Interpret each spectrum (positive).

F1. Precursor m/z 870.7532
[870.7518, 100] precursor; [573.4861, 72] C37H65O4+; [853.7261, 68] C55H97O6+ (loss of NH3); [575.5015, 66] C37H67O4+; [597.4858, 64] C39H65O4+; [599.5015, 40] C39H67O4+; [571.4713, 27] C37H63O4+; [835.7161, 12] C55H95O5+ (loss of H2O + NH3); [601.5172, 11] C39H69O4+; [261.2213, 9] C18H29O+; [867.9773, 4]; [263.2365, 4] C18H31O+; [547.4706, 4] C35H63O4+; [317.2470, 3] C21H33O2+; [337.2733, 3] C21H37O3+; [313.2742, 3] C19H37O3+; [625.5200, 3] C41H69O4+; [577.5157, 3]
ID: [M+NH4]+ of TG 52:5, C55H96O6 (rule-based lipid annotation). Sum composition; the individual chains are not resolved. Elutes at 10.1 min.

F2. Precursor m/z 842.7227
[842.7188, 100] precursor; [547.4694, 30] C35H63O4+; [545.4545, 30] C35H61O4+; [825.6930, 23] C53H93O6+ (loss of NH3); [597.4858, 22] C39H65O4+; [599.5001, 11] C39H67O4+; [571.4689, 11] C37H63O4+; [543.4390, 6] C35H59O4+; [573.4852, 5] C37H65O4+; [807.6794, 4] C53H91O5+ (loss of H2O + NH3); [601.5125, 3]; [569.4547, 2] C37H61O4+; [261.2201, 2] C18H29O+; [575.4997, 2] C37H67O4+; [625.5162, 2] C41H69O4+; [519.4382, 2] C33H59O4+; [840.0318, 1]; [521.4534, 1] C33H61O4+
ID: triacylglycerol; TG 50:5; C53H92O6; [M+NH4]+. Elutes at 9.8 min.

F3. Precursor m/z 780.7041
[780.7057, 100] precursor; [507.4402, 24] C32H59O4+; [521.4562, 20] C33H61O4+; [535.4703, 16] C34H63O4+; [481.4250, 16] C30H57O4+; [563.5019, 16] C36H67O4+; [509.4543, 15] C32H61O4+; [537.4864, 8] C34H65O4+; [495.4381, 8] C31H59O4+; [577.5175, 6] C37H69O4+; [549.4913, 5]; [523.4728, 5] C33H63O4+; [493.4241, 5] C31H57O4+; [591.5310, 3] C38H71O4+; [479.4113, 2] C30H55O4+; [745.6216, 2]; [605.5496, 1] C39H73O4+; [565.5191, 1] C36H69O4+
ID: Level 3: TG 45:1 | C48H90O6 | [M+NH4]+. Elutes at 10.0 min.

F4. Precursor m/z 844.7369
[844.7353, 100] precursor; [547.4694, 95] C35H63O4+; [573.4848, 75] C37H65O4+; [599.5005, 62] C39H67O4+; [827.7091, 54] C53H95O6+ (loss of NH3); [545.4545, 50] C35H61O4+; [601.5159, 41] C39H69O4+; [549.4875, 13] C35H65O4+; [809.6995, 8] C53H93O5+ (loss of H2O + NH3); [263.2364, 6] C18H31O+; [571.4699, 6] C37H63O4+; [575.5006, 6] C37H67O4+; [842.0419, 5]; [337.2734, 3]; [311.2569, 2]; [261.2203, 2]; [245.2260, 2]
ID: [M+NH4]+ of TG 50:4, C53H94O6 (rule-based lipid annotation). Elutes at 10.0 min.

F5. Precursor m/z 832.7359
[832.7352, 100] precursor; [535.4713, 26] C34H63O4+; [573.4855, 19] C37H65O4+; [561.4850, 17] C36H65O4+; [559.4697, 13] C36H63O4+; [533.4543, 10] C34H61O4+; [547.4702, 9] C35H63O4+; [537.4849, 8] C34H65O4+; [575.5015, 8] C37H67O4+; [587.4999, 7] C38H67O4+; [815.7050, 7]; [601.5162, 5] C39H69O4+; [549.4857, 3] C35H65O4+; [589.5181, 3] C38H69O4+; [563.5017, 3] C36H67O4+; [545.4526, 2] C35H61O4+; [797.6984, 2] C52H93O5+ (loss of H2O + NH3); [577.5199, 2] C37H69O4+
ID: Lipid: TG 49:3 (C52H94O6, [M+NH4]+). Elutes at 10.1 min.

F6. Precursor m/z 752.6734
[752.6713, 100] precursor; [479.4079, 25] C30H55O4+; [453.3922, 17] C28H53O4+; [577.5164, 16] C37H69O4+; [493.4226, 11] C31H57O4+; [535.4736, 10] C34H63O4+; [507.4370, 10] C32H59O4+; [481.4268, 8] C30H57O4+; [563.5020, 8] C36H67O4+; [509.4532, 5] C32H61O4+; [549.4824, 5]; [521.4572, 5] C33H61O4+; [467.4035, 5]; [537.4868, 4] C34H65O4+; [495.4370, 3] C31H59O4+; [523.4708, 2] C33H63O4+; [465.3942, 2] C29H53O4+; [591.5322, 2] C38H71O4+
ID: Level 3: TG 43:1 | C46H86O6 | [M+NH4]+. Elutes at 9.7 min.

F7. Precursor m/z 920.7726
[920.7676, 100] precursor; [599.5014, 30] C39H67O4+; [623.5009, 15] C41H67O4+; [903.7432, 15] C59H99O6+ (loss of NH3); [601.5193, 6] C39H69O4+; [625.5182, 5] C41H69O4+; [573.4838, 5] C37H65O4+; [647.4998, 4] C43H67O4+; [621.4831, 3] C41H65O4+; [337.2728, 3] C21H37O3+; [287.2362, 2] C20H31O+; [649.5191, 1] C43H69O4+; [885.7371, 1] C59H97O5+ (loss of H2O + NH3); [269.2267, 1] C20H29+; [917.8357, 1]; [203.1786, 1]; [597.4867, 1]; [313.2536, 1]
ID: triacylglycerol; TG 56:8; C59H98O6; [M+NH4]+. Elutes at 10.0 min.

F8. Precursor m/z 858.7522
[858.7531, 100] precursor; [561.4863, 36] C36H65O4+; [599.5031, 25] C39H67O4+; [841.7262, 17] C54H97O6+ (loss of NH3); [563.5007, 14] C36H67O4+; [559.4709, 12] C36H63O4+; [573.4872, 9] C37H65O4+; [585.4868, 9] C38H65O4+; [601.5171, 7] C39H69O4+; [587.5012, 6] C38H67O4+; [575.5018, 4] C37H67O4+; [823.7137, 2] C54H95O5+ (loss of H2O + NH3); [571.4689, 1]; [261.2203, 1]; [577.5163, 1]; [856.0151, 1]; [263.2357, 1]; [589.5192, 1]
ID: triacylglycerol; TG 51:4; C54H96O6; [M+NH4]+. Elutes at 10.1 min.

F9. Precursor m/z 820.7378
[521.4535, 100] C33H61O4+; [547.4689, 94] C35H63O4+; [549.4847, 83] C35H65O4+; [575.4998, 81] C37H67O4+; [820.7344, 81] precursor; [523.4692, 63] C33H63O4+; [603.5312, 57] C39H71O4+; [577.5153, 49] C37H69O4+; [803.7092, 16] C51H95O6+ (loss of NH3); [818.1185, 6]; [265.2515, 5] C18H33O+; [263.2363, 4]; [519.4385, 4]; [237.2206, 3]; [239.2356, 3]; [785.6970, 3]; [211.2046, 3]; [313.2721, 3]
ID: Level 3: TG 48:2 | C51H94O6 | [M+NH4]+. Elutes at 10.1 min.

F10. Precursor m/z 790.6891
[790.6880, 100] precursor; [493.4236, 52] C31H57O4+; [519.4388, 37] C33H59O4+; [573.4855, 32] C37H65O4+; [491.4079, 25] C31H55O4+; [601.5164, 21] C39H69O4+; [547.4709, 18] C35H63O4+; [545.4553, 14] C35H61O4+; [575.4995, 10] C37H67O4+; [773.6625, 9] C49H89O6+ (loss of NH3); [517.4229, 4] C33H57O4+; [603.5304, 2] C39H71O4+; [263.2361, 2] C18H31O+; [755.6524, 1]; [788.1690, 1]; [521.4558, 1]
ID: [M+NH4]+ of TG 46:3, C49H88O6 (rule-based lipid annotation). Elutes at 9.6 min.

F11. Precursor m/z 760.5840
[760.5826, 100] precursor; [184.0727, 11] C5H15NO4P+; [185.0751, 1]; [743.6075, 1]; [357.0634, 1]; [511.9470, 1]
ID: Level 3: PC 34:1 | C42H82NO8P | [M+H]+. Elutes at 9.6 min.

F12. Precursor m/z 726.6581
[726.6577, 100] precursor; [453.3942, 31] C28H53O4+; [509.4527, 29] C32H61O4+; [467.4094, 28] C29H55O4+; [481.4238, 28] C30H57O4+; [537.4857, 15] C34H65O4+; [495.4391, 8] C31H59O4+; [523.4667, 7]; [439.3781, 4] C27H51O4+; [551.4931, 4]; [565.5197, 3] C36H69O4+; [439.3983, 1]; [585.5197, 1]; [109.1013, 1]; [183.1735, 1]; [691.6613, 1]; [211.2094, 1]; [724.3350, 1]
ID: [M+NH4]+ of TG 41:0, C44H84O6 (rule-based lipid annotation). Elutes at 9.6 min.

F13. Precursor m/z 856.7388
[856.7363, 100] precursor; [599.5023, 11] C39H67O4+; [839.7119, 10] C54H95O6+ (loss of NH3); [559.4714, 10] C36H63O4+; [561.4868, 9] C36H65O4+; [597.4819, 7]; [601.5199, 7] C39H69O4+; [849.6896, 3]; [535.4686, 3] C34H63O4+; [557.4594, 2] C36H61O4+; [583.4695, 2] C38H63O4+; [337.2698, 2]; [509.4539, 1] C32H61O4+; [575.4931, 1] C36H65NO4+•; [571.4866, 1]; [585.4878, 1] C38H65O4+; [625.5181, 1] C41H69O4+; [611.5080, 1]
ID: Level 3: TG 51:5 | C54H94O6 | [M+NH4]+. Elutes at 10.0 min.

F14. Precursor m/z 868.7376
[868.7336, 100] precursor; [573.4852, 34] C37H65O4+; [571.4695, 29] C37H63O4+; [851.7091, 27] C55H95O6+ (loss of NH3); [597.4848, 24] C39H65O4+; [599.4998, 9] C39H67O4+; [595.4690, 7] C39H63O4+; [569.4523, 5] C37H61O4+; [833.6958, 4] C55H93O5+ (loss of H2O + NH3); [601.5144, 3] C39H69O4+; [261.2202, 2] C18H29O+; [575.4995, 2] C37H67O4+; [547.4694, 1] C35H63O4+; [865.9639, 1]; [519.4384, 1]; [337.2737, 1]; [545.4546, 1]; [623.5024, 1]
ID: [M+NH4]+ of TG 52:6, C55H94O6 (rule-based lipid annotation). Elutes at 9.9 min.

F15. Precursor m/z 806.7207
[806.7223, 100] precursor; [509.4550, 19] C32H61O4+; [547.4709, 15] C35H63O4+; [533.4562, 14] C34H61O4+; [535.4715, 14] C34H63O4+; [561.4876, 12] C36H65O4+; [549.4863, 11] C35H65O4+; [507.4402, 9] C32H59O4+; [521.4551, 6] C33H61O4+; [575.5015, 6] C37H67O4+; [563.5036, 6] C36H67O4+; [589.5186, 5] C38H69O4+; [577.5150, 5] C37H69O4+; [519.4366, 4] C33H59O4+; [537.4874, 2] C34H65O4+; [591.5316, 2] C38H71O4+; [523.4694, 1] C33H63O4+; [603.5320, 1] C39H71O4+
ID: triacylglycerol; TG 47:2; C50H92O6; [M+NH4]+. Only the total of carbons and double bonds is known. Elutes at 10.1 min.

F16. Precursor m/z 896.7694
[896.7658, 100] precursor; [599.5000, 78] C39H67O4+; [879.7396, 72] C57H99O6+ (loss of NH3); [597.4850, 54] C39H65O4+; [601.5153, 53] C39H69O4+; [861.7300, 10] C57H97O5+ (loss of H2O + NH3); [261.2206, 5] C18H29O+; [625.5153, 5] C41H69O4+; [893.9048, 4]; [263.2359, 4] C18H31O+; [573.4840, 4] C37H65O4+; [337.2733, 4] C21H37O3+; [339.2883, 3]; [317.2471, 2]; [603.5289, 2]; [575.5005, 2]; [615.4946, 2]; [523.4485, 2]
ID: triacylglycerol; TG 54:6; C57H98O6; [M+NH4]+. Elutes at 10.1 min.

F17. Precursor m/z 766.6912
[766.6876, 100] precursor; [493.4228, 94] C31H57O4+; [549.4852, 91] C35H65O4+; [521.4540, 79] C33H61O4+; [467.4071, 75] C29H55O4+; [577.5167, 56] C37H69O4+; [495.4383, 48] C31H59O4+; [523.4700, 22] C33H63O4+; [749.6584, 4]; [465.3910, 3]; [265.2507, 2]; [551.5031, 2]; [764.2367, 2]; [239.2346, 2]
ID: Level 3: TG 44:1 | C47H88O6 | [M+NH4]+. Elutes at 9.8 min.

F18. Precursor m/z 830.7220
[830.7179, 100] precursor; [535.4688, 12] C34H63O4+; [533.4522, 11] C34H61O4+; [813.6928, 9] C52H93O6+ (loss of NH3); [559.4708, 7] C36H63O4+; [571.4689, 6] C37H63O4+; [573.4822, 6]; [601.5173, 6] C39H69O4+; [531.4366, 4] C34H59O4+; [599.5020, 4] C39H67O4+; [545.4494, 4]; [585.4833, 3] C38H65O4+; [561.4882, 3] C36H65O4+; [557.4553, 3] C36H61O4+; [587.5006, 2] C38H67O4+; [547.4706, 2] C35H63O4+; [575.5047, 2] C37H67O4+; [549.4873, 2] C35H65O4+
ID: triacylglycerol; TG 49:4; C52H92O6; [M+NH4]+. Elutes at 9.9 min.

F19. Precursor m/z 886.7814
[575.5023, 100] C37H67O4+; [869.7217, 18]; [88.1123, 9] C5H14N+; [601.5171, 4]; [577.5117, 3]; [603.5351, 3]; [613.4861, 3]
ID: Level 3: TG 53:4 | C56H100O6 | [M+NH4]+. Elutes at 9.8 min.

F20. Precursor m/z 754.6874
[754.6879, 100] precursor; [481.4217, 38] C30H57O4+; [537.4875, 25] C34H65O4+; [495.4394, 24] C31H59O4+; [509.4560, 23] C32H61O4+; [467.4072, 8] C29H55O4+; [523.4711, 8] C33H63O4+; [551.5033, 6] C35H67O4+; [565.5159, 5] C36H69O4+; [453.3861, 3]; [507.8370, 1]; [225.2202, 1]
ID: Level 3: TG 43:0 | C46H88O6 | [M+NH4]+. Elutes at 10.0 min.

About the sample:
Organism listed for the study: Homo sapiens
Data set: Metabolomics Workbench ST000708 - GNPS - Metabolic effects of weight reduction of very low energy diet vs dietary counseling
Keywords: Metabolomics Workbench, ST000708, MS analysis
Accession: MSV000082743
